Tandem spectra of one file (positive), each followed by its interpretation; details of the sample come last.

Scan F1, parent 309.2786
81.0705:336[C6H9+] 83.0861:538[C6H11+] 85.0289:481[C4H5O2+] 85.1017:230[C6H13+] 93.0714:117 95.0860:493[C7H11+] 97.0653:131[C6H9O+] 97.1016:536[C7H13+] 99.0444:205[C5H7O2+] 107.0871:124 109.1015:436[C8H13+] 111.0808:155[C7H11O+] 111.1171:258[C8H15+] 113.0601:150[C6H9O2+] 114.0916:128 121.1028:177 123.1171:247[C9H15+] 135.1170:164[C10H15+] 149.1326:131[C11H17+] 275.2734:133 293.2834:148 309.2781:999[C20H37O2+ (precursor)]
Result: Composition C20H37O2+; not identified further. Eluted at 6.0 min.

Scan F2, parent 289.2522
81.0704:158[C6H9+] 83.0869:82 95.0860:229[C7H11+] 107.0859:121[C8H11+] 109.1027:228 119.0858:110[C9H11+] 121.1013:128 123.1170:168[C9H15+] 133.1014:73[C10H13+] 135.1168:140[C10H15+] 137.1343:132 147.1168:141[C11H15+] 149.1345:134 153.1273:73[C10H17O+] 161.1323:78[C12H17+] 163.1504:109 175.1481:78[C13H19+] 215.1799:77[C16H23+] 271.2418:391[C20H31+] 272.2455:89 273.2618:79 289.2522:999[C20H33O+ (precursor)]
Result: Composition C20H33O+; not identified further. Eluted at 6.0 min.

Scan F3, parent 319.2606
81.0704:89[C6H9+] 83.0860:43[C6H11+] 85.1017:49[C6H13+] 93.0703:32[C7H9+] 95.0860:128[C7H11+] 97.1015:60[C7H13+] 107.0858:56[C8H11+] 109.1015:121[C8H13+] 121.1013:69 123.1170:76[C9H15+] 133.1015:35[C10H13+] 135.1167:61[C10H15+] 137.1324:54[C10H17+] 147.1167:39[C11H15+] 149.1324:58[C11H17+] 161.1324:36[C12H17+] 163.1503:38 189.1640:32 301.2572:32 303.2365:34 303.2733:61 319.2609:999[C19H36NaO2+ (precursor)]
Result: Composition C19H36NaO2+; not identified further. Eluted at 5.7 min.

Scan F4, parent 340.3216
81.0705:673[C6H9+] 83.0861:840[C6H11+] 85.1026:172 93.0703:206[C7H9+] 95.0860:817[C7H11+] 97.1016:999[C7H13+] 107.0859:240[C8H11+] 109.1015:619[C8H13+] 111.1171:519[C8H15+] 119.0857:159[C9H11+] 121.1014:336 123.1169:375[C9H15+] 125.1326:175[C9H17+] 133.1012:213[C10H13+] 135.1169:280[C10H15+] 137.1324:209[C10H17+] 147.1168:193[C11H15+] 149.1324:214[C11H17+] 161.1324:181[C12H17+] 305.2829:238 307.2628:176 340.3209:215[C21H42NO2+ (precursor)]
Result: Composition C21H42NO2+; not identified further. Eluted at 5.7 min.

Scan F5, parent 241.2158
81.0704:464[C6H9+] 83.0861:999[C6H11+] 85.1017:316[C6H13+] 93.0703:226[C7H9+] 95.0859:530[C7H11+] 97.0652:187[C6H9O+] 97.1015:840[C7H13+] 107.0858:300[C8H11+] 109.1014:424[C8H13+] 111.0807:191[C7H11O+] 111.1170:466[C8H15+] 121.1013:341 123.1169:253[C9H15+] 125.0961:222[C8H13O+] 125.1325:202[C9H17+] 135.1168:424 139.1116:237[C9H15O+] 149.1324:377 153.1272:217[C10H17O+] 205.1949:657[C15H25+] 223.2054:508[C15H27O+] 241.2159:222[C15H29O2+ (precursor)]
Result: Level 3: related to the [M+H]+ ion of Lactobacillic acid, CCCCCCC1CC1CCCCCCCCCC(=O)O, with -C4H8 (-56.0626 Da). That gives C15H28O2 ([M+H]+). Treat the relationship as a lead only. Eluted at 5.5 min.

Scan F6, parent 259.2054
81.0704:22[C6H9+] 83.0860:28[C6H11+] 95.0859:36[C7H11+] 97.1015:29[C7H13+] 107.0857:21[C8H11+] 109.1014:34[C8H13+] 119.0856:25[C9H11+] 121.1014:22 123.1169:23[C9H15+] 133.1011:30[C10H13+] 135.0804:21[C9H11O+] 135.1168:21[C10H15+] 147.1167:23[C11H15+] 159.1167:23[C12H15+] 161.0960:23[C11H13O+] 174.1274:26 175.1116:252[C12H15O+] 176.1150:43 189.1272:21[C13H17O+] 241.1948:29[C18H25+] 243.2106:42 259.2054:999[C18H27O+ (precursor)]
Result: Ion C18H27O+, likely [M+H]+ of C18H26O; structure open. Eluted at 5.6 min.

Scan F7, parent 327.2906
81.0704:737[C6H9+] 83.0861:908[C6H11+] 85.1017:270[C6H13+] 90.0555:199 95.0163:495 95.0860:924[C7H11+] 97.1016:999[C7H13+] 99.0808:218[C6H11O+] 107.0858:218[C8H11+] 109.1014:711[C8H13+] 111.1171:562[C8H15+] 121.1013:350 123.1169:436[C9H15+] 133.0648:615 135.1167:365[C10H15+] 137.1324:268[C10H17+] 149.1325:246[C11H17+] 151.1480:197[C11H19+] 265.2521:187[C18H33O+] 273.1483:197 291.2678:263[C20H35O+] 310.3102:341
Result: Composition C20H39O3+; not identified further. Eluted at 5.7 min.

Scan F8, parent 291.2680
81.0704:191[C6H9+] 83.0861:245[C6H11+] 85.1017:60[C6H13+] 95.0859:217[C7H11+] 97.1016:183[C7H13+] 107.0858:88[C8H11+] 109.1014:194[C8H13+] 111.0807:100[C7H11O+] 121.1013:111 123.1169:121[C9H15+] 125.0963:63[C8H13O+] 133.1012:84[C10H13+] 135.1167:113[C10H15+] 137.0961:89[C9H13O+] 137.1342:98 149.0232:114 149.1325:68[C11H17+] 153.1273:79[C10H17O+] 175.1479:78[C13H19+] 193.1588:70[C13H21O+] 273.2573:76[C20H33+] 291.2675:999[C20H35O+ (precursor)]
Result: Composition C20H35O+; not identified further. Eluted at 5.8 min.

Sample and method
Acquired on: Orbitrap (Q-Exactive)
Study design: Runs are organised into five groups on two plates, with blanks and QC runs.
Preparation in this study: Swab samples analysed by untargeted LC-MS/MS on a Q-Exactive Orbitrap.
Run type: pooled QC
Accession: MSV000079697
